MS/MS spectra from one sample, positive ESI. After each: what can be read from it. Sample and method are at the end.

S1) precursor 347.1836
Top (> 50 %): [347.1836 [C20H27O5+ (precursor)]]
Mid (5–20 %): [80.9481 / 81.0699 [C6H9+] / 95.0860 [C7H11+] / 105.0699 [C8H9+] / 107.0857 [C8H11+] / 119.0859 [C9H11+] / 145.1011 [C11H13+] / 161.1328 [C12H17+] / 171.1170 [C13H15+] / 173.1165 [C9H17O3+] / 301.1800 [C19H25O3+ (loss of CH2O2)] / 311.1637 [C20H23O3+ (loss of 2 H2O)] / 329.1753 [C20H25O4+ (loss of H2O)]]
Composition C20H27O5+; not identified further. Eluted at 454 s.

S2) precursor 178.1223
Top (> 50 %): [178.1226 [C11H16NO+ (precursor)]]
High (20–50 %): [119.0492 [C8H7O+ (loss of C3H9N)]]
Mid (5–20 %): [91.0543 [C7H7+ (loss of C4H9NO)] / 120.0525]
Low (≤ 5 %): [133.1012 [C10H13+ (loss of CH3NO)] / 161.0960 [C11H13O+ (loss of NH3)]]
Composition C11H16NO+; not identified further. Eluted at 459 s.

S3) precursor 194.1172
Top (> 50 %): [135.0440 [C8H7O2+ (loss of C3H9N)] / 194.1175 [C11H16NO2+ (precursor)]]
Mid (5–20 %): [136.0475]
Low (≤ 5 %): [107.0492 [C7H7O+ (loss of C4H9NO)] / 149.0963 [C10H13O+ (loss of CH3NO)] / 177.0910 [C11H13O2+ (loss of NH3)]]
Composition C11H16NO2+; not identified further. Eluted at 459 s.

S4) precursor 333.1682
Top (> 50 %): [333.1675 [C19H25O5+ (precursor)]]
High (20–50 %): [287.1626 [C18H23O3+ (loss of CH2O2)]]
Mid (5–20 %): [81.0704 [C6H9+] / 107.0855 [C8H11+] / 119.0854 [C9H11+] / 121.1014 [C9H13+] / 135.0806 [C9H11O+] / 147.1172 [C11H15+] / 171.1160 [C13H15+] / 197.1330 [C15H17+] / 241.1593 [C17H21O+ (loss of C2H4O4)] / 269.1532 [C18H21O2+ (loss of CH2O2 + H2O)] / 315.1589 [C19H23O4+ (loss of H2O)] / 315.1936]
Best ion formula, uncertain: C19H25O5+. Eluted at 462 s.

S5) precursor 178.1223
Top (> 50 %): [178.1226 [C11H16NO+ (precursor)]]
High (20–50 %): [119.0491 [C8H7O+ (loss of C3H9N)]]
Mid (5–20 %): [91.0543 [C7H7+ (loss of C4H9NO)]]
Low (≤ 5 %): [120.0524]
Composition C11H16NO+; not identified further. Eluted at 464 s.

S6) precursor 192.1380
Top (> 50 %): [119.0491 [C8H7O+ (loss of C4H11N)] / 192.1382 [C12H18NO+ (precursor)]]
Mid (5–20 %): [100.0757 [C5H10NO+ (loss of C7H8)] / 120.0524]
Low (≤ 5 %): [109.0648]
Composition C12H18NO+; not identified further. Likely class: Benzene and substituted derivatives. Eluted at 466 s.

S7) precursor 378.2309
Top (> 50 %): [81.0701 [C6H9+] / 95.0856 [C7H11+] / 109.1012 [C8H13+] / 126.0221 [C2H8NO3S+]]
High (20–50 %): [83.0857 [C6H11+] / 97.1012 [C7H13+] / 123.1168 [C9H15+] / 137.1325 [C10H17+] / 207.2104 [C15H27+] / 225.2213 [C15H29O+] / 360.2206 [C18H34NO4S+ (loss of H2O)] / 378.2322 [C18H36NO5S+ (precursor)]]
Mid (5–20 %): [170.1168 [C9H16NO2+] / 361.1653]
C18H36NO5S+; most likely C18H35NO5S as [M+H]+. No structure assigned. Likely class: Fatty Acyls. Eluted at 466 s.

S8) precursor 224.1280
Top (> 50 %): [224.1281 [C12H18NO3+ (precursor)]]
High (20–50 %): [93.0700 [C7H9+] / 165.0549 [C9H9O3+ (loss of C3H9N)]]
Mid (5–20 %): [79.0545 [C6H7+] / 91.0543 [C7H7+] / 101.9500 / 109.1012 [C8H13+] / 121.0648 [C8H9O+] / 124.0869 / 125.0707 / 155.9745 / 160.9872 / 200.9721 / 207.1379]
Composition C12H18NO3+; not identified further. Eluted at 468 s.

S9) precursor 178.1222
Top (> 50 %): [178.1226 [C11H16NO+ (precursor)]]
High (20–50 %): [119.0492 [C8H7O+ (loss of C3H9N)]]
Mid (5–20 %): [91.0542 [C7H7+ (loss of C4H9NO)]]
Low (≤ 5 %): [120.0525]
Composition C11H16NO+; not identified further. Eluted at 470 s.

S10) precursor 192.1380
Top (> 50 %): [119.0492 [C8H7O+ (loss of C4H11N)] / 192.1383 [C12H18NO+ (precursor)]]
Mid (5–20 %): [100.0758 [C5H10NO+ (loss of C7H8)] / 120.0525 / 128.0193]
Low (≤ 5 %): [109.0649 / 133.0648 [C9H9O+ (loss of C3H9N)]]
Composition C12H18NO+; not identified further. Likely class: Benzene and substituted derivatives. Eluted at 471 s.

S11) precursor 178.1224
Top (> 50 %): [178.1226 [C11H16NO+ (precursor)]]
High (20–50 %): [119.0492 [C8H7O+ (loss of C3H9N)]]
Mid (5–20 %): [91.0543 [C7H7+ (loss of C4H9NO)] / 120.0525]
Composition C11H16NO+; not identified further. Eluted at 475 s.

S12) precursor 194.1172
Top (> 50 %): [135.0440 [C8H7O2+ (loss of C3H9N)] / 194.1175 [C11H16NO2+ (precursor)]]
Mid (5–20 %): [136.0473]
Low (≤ 5 %): [107.0491 [C7H7O+ (loss of C4H9NO)] / 107.0854 / 121.1012 / 135.0801 [C9H11O+ (loss of C2H5NO)] / 149.0963 [C10H13O+ (loss of CH3NO)] / 177.0907 [C11H13O2+ (loss of NH3)] / 177.1636]
Composition C11H16NO2+; not identified further. Eluted at 476 s.

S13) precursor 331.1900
Top (> 50 %): [331.1892 [C20H27O4+ (precursor)]]
High (20–50 %): [313.1806 [C20H25O3+ (loss of H2O)]]
Mid (5–20 %): [93.0702 [C7H9+] / 95.0854 [C7H11+] / 107.0859 [C8H11+] / 119.0856 [C9H11+] / 121.1009 [C9H13+] / 123.0799 [C8H11O+] / 154.9214 / 157.1011 [C12H13+] / 203.1066 [C13H15O2+] / 291.1556 / 313.1457]
Low (≤ 5 %): [112.8995]
Composition C20H27O4+; not identified further. Eluted at 481 s.

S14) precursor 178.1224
Top (> 50 %): [178.1227 [C11H16NO+ (precursor)]]
High (20–50 %): [119.0492 [C8H7O+ (loss of C3H9N)]]
Mid (5–20 %): [91.0543 [C7H7+ (loss of C4H9NO)] / 120.0524]
Composition C11H16NO+; not identified further. Eluted at 481 s.

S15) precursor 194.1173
Top (> 50 %): [135.0439 [C8H7O2+ (loss of C3H9N)] / 194.1174 [C11H16NO2+ (precursor)]]
Mid (5–20 %): [136.0473]
Low (≤ 5 %): [107.0491 [C7H7O+ (loss of C4H9NO)]]
Composition C11H16NO2+; not identified further. Eluted at 483 s.

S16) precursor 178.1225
Top (> 50 %): [178.1226 [C11H16NO+ (precursor)]]
High (20–50 %): [119.0491 [C8H7O+ (loss of C3H9N)]]
Mid (5–20 %): [91.0542 [C7H7+ (loss of C4H9NO)]]
Low (≤ 5 %): [120.0525]
Composition C11H16NO+; not identified further. Eluted at 487 s.

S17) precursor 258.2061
Top (> 50 %): [240.1958 [C14H26NO2+ (loss of H2O)]]
High (20–50 %): [194.1906 [C13H24N+ (loss of CH2O2 + H2O)] / 240.2681 / 241.1990]
Mid (5–20 %): [81.0701 [C6H9+] / 83.0857 [C6H11+] / 95.0857 [C7H11+] / 97.1013 [C7H13+] / 121.1012 [C9H13+] / 145.1012 [C11H13+] / 177.1632 [C13H21+ (loss of CH7NO3)] / 234.9521 / 241.2718]
Low (≤ 5 %): [135.1169 [C10H15+]]
C14H28NO3+; most likely C14H27NO3 as [M+H]+. No structure assigned. Likely class: Fatty Acyls. Eluted at 488 s.
Ranked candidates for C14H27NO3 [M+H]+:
14-amino-14-oxotetradecanoic acid, NC(=O)CCCCCCCCCCCCC(=O)O (in silico), p=0.16
not listed, p=0.84

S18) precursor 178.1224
Top (> 50 %): [119.0491 [C8H7O+ (loss of C3H9N)] / 178.1226 [C11H16NO+ (precursor)]]
Mid (5–20 %): [91.0542 [C7H7+ (loss of C4H9NO)]]
Low (≤ 5 %): [120.0525]
Composition C11H16NO+; not identified further. Eluted at 492 s.

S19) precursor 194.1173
Top (> 50 %): [135.0441 [C8H7O2+ (loss of C3H9N)] / 194.1176 [C11H16NO2+ (precursor)]]
Mid (5–20 %): [136.0475]
Low (≤ 5 %): [107.0492 [C7H7O+ (loss of C4H9NO)]]
Composition C11H16NO2+; not identified further. Eluted at 494 s.

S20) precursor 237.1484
Top (> 50 %): [195.1380 [C12H19O2+ (loss of C2H2O)] / 237.1488 [C14H21O3+ (precursor)]]
High (20–50 %): [83.0860 [C6H11+] / 95.0857 [C7H11+] / 107.0856 [C8H11+] / 111.0441 [C6H7O2+] / 137.0963 [C9H13O+] / 149.1324 [C11H17+ (loss of C3H4O3)] / 161.0960 [C11H13O+ (loss of C3H8O2)] / 177.1272 [C12H17O+ (loss of C2H4O2)] / 179.1062 [C11H15O2+ (loss of C3H6O)] / 213.9231 / 219.1381 [C14H19O2+ (loss of H2O)]]
Mid (5–20 %): [83.0493 [C5H7O+]]
Composition C14H21O3+; not identified further. Eluted at 498 s.

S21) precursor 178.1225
Top (> 50 %): [178.1228 [C11H16NO+ (precursor)]]
High (20–50 %): [119.0493 [C8H7O+ (loss of C3H9N)]]
Mid (5–20 %): [91.0543 [C7H7+ (loss of C4H9NO)]]
Low (≤ 5 %): [120.0525]
Composition C11H16NO+; not identified further. Eluted at 498 s.

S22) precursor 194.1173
Top (> 50 %): [135.0441 [C8H7O2+ (loss of C3H9N)] / 194.1176 [C11H16NO2+ (precursor)]]
Mid (5–20 %): [136.0476]
Low (≤ 5 %): [107.0493 [C7H7O+ (loss of C4H9NO)]]
Composition C11H16NO2+; not identified further. Eluted at 499 s.

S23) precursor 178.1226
Top (> 50 %): [178.1228 [C11H16NO+ (precursor)]]
High (20–50 %): [119.0493 [C8H7O+ (loss of C3H9N)]]
Mid (5–20 %): [91.0543 [C7H7+ (loss of C4H9NO)] / 120.0525]
Composition C11H16NO+; not identified further. Eluted at 504 s.

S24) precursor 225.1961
Top (> 50 %): [225.1963 [C13H25N2O+ (precursor)]]
High (20–50 %): [100.1121 [C6H14N+ (*NC1CCCCC1)]]
Mid (5–20 %): [83.0857 [C6H11+ (*C1CCCCC1)] / 143.1180 [C7H15N2O+ (*NC(=O)NC1CCCCC1)]]
Low (≤ 5 %): [101.1154]
Best structure, with high confidence: Dicyclohexylurea, O=C(NC1CCCCC1)NC1CCCCC1 (C13H24N2O, [M+H]+). Likely class: Organic carbonic acids and derivatives. Eluted at 509 s.
Ranked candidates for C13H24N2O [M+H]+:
Dicyclohexylurea, O=C(NC1CCCCC1)NC1CCCCC1, p=0.98
not listed, p=0.02

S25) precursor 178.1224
Top (> 50 %): [178.1227 [C11H16NO+ (precursor)]]
High (20–50 %): [119.0492 [C8H7O+ (loss of C3H9N)]]
Mid (5–20 %): [91.0543 [C7H7+ (loss of C4H9NO)] / 120.0526]
Low (≤ 5 %): [92.0575]
Composition C11H16NO+; not identified further. Eluted at 509 s.

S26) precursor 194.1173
Top (> 50 %): [135.0441 [C8H7O2+ (loss of C3H9N)] / 194.1176 [C11H16NO2+ (precursor)]]
Mid (5–20 %): [136.0475]
Low (≤ 5 %): [107.0491 [C7H7O+ (loss of C4H9NO)]]
Composition C11H16NO2+; not identified further. Eluted at 512 s.

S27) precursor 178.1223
Top (> 50 %): [178.1227 [C11H16NO+ (precursor)]]
High (20–50 %): [119.0492 [C8H7O+ (loss of C3H9N)]]
Mid (5–20 %): [91.0543 [C7H7+ (loss of C4H9NO)] / 120.0526]
Low (≤ 5 %): [119.0855 / 122.0602 [C7H8NO+ (loss of C4H8)]]
Composition C11H16NO+; not identified further. Eluted at 515 s.

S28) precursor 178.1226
Top (> 50 %): [178.1227 [C11H16NO+ (precursor)]]
High (20–50 %): [119.0492 [C8H7O+ (loss of C3H9N)]]
Mid (5–20 %): [91.0543 [C7H7+ (loss of C4H9NO)] / 120.0526 / 150.0268]
Low (≤ 5 %): [149.0236]
Composition C11H16NO+; not identified further. Eluted at 521 s.
Ranked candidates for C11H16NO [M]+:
trimethyl(phenacyl)azanium, C[N+](C)(C)CC(=O)c1ccccc1, p=0.51
not listed, p=0.49

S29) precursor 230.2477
Top (> 50 %): [230.2479 [C14H32NO+ (precursor)]]
Mid (5–20 %): [212.2373 [C14H30N+ (loss of H2O)]]
Low (≤ 5 %): [85.1015 [C6H13+] / 148.0869 / 149.0712 / 157.1019 / 171.1174 / 185.1323 / 189.1137 / 213.2404]
Composition C14H32NO+; not identified further. Eluted at 524 s.
Ranked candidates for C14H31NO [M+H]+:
12-(dimethylamino)dodecan-2-ol, CC(O)CCCCCCCCCCN(C)C, p=0.14
not listed, p=0.86

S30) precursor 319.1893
Top (> 50 %): [91.0543 [C7H7+] / 109.1012 [C8H13+] / 165.0910 [C10H13O2+] / 301.1787 [C19H25O3+ (loss of H2O)] / 319.1895 [C19H27O4+ (precursor)]]
High (20–50 %): [80.9482 / 136.1121 / 173.1330 [C13H17+] / 273.1830]
Mid (5–20 %): [81.0699 [C6H9+] / 97.1011 [C7H13+] / 109.0648 [C7H9O+] / 121.1008 [C9H13+] / 183.1746 [C12H23O+]]
Composition C19H27O4+; not identified further. Eluted at 525 s.

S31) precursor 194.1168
Top (> 50 %): [135.0440 [C8H7O2+ (loss of C3H9N)] / 194.1175 [C11H16NO2+ (precursor)]]
Mid (5–20 %): [136.0475]
Low (≤ 5 %): [107.0492 [C7H7O+ (loss of C4H9NO)] / 132.0064 / 149.0235]
Composition C11H16NO2+; not identified further. Eluted at 535 s.

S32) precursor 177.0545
Top (> 50 %): [149.0234 [C8H5O3+ (loss of C2H4)]]
Mid (5–20 %): [119.0491 [C8H7O+ (loss of C2H2O2)] / 150.0267]
Low (≤ 5 %): [121.0284]
Composition C10H9O3+; not identified further. Possibly formed in the source. Eluted at 540 s.

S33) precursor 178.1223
Top (> 50 %): [178.1226 [C11H16NO+ (precursor)]]
High (20–50 %): [119.0491 [C8H7O+ (loss of C3H9N)] / 150.0267]
Mid (5–20 %): [91.0542 [C7H7+ (loss of C4H9NO)] / 149.0233]
Low (≤ 5 %): [120.0524 / 151.0278]
Composition C11H16NO+; not identified further. Eluted at 543 s.
Ranked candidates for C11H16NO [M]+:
trimethyl(phenacyl)azanium, C[N+](C)(C)CC(=O)c1ccccc1, p=0.51
not listed, p=0.49

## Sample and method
Source given for the study: environmental samples
Instrument: Q Exactive
Study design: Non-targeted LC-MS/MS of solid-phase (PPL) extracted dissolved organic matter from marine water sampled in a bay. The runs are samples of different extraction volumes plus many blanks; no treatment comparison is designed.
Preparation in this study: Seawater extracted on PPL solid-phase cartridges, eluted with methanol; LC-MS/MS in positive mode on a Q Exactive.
Method: positive mode
Extract: PPL solid-phase extraction
Material: seawater dissolved organic matter
Data set: Marine DOM Hawaii K-Bay Survey
Tags: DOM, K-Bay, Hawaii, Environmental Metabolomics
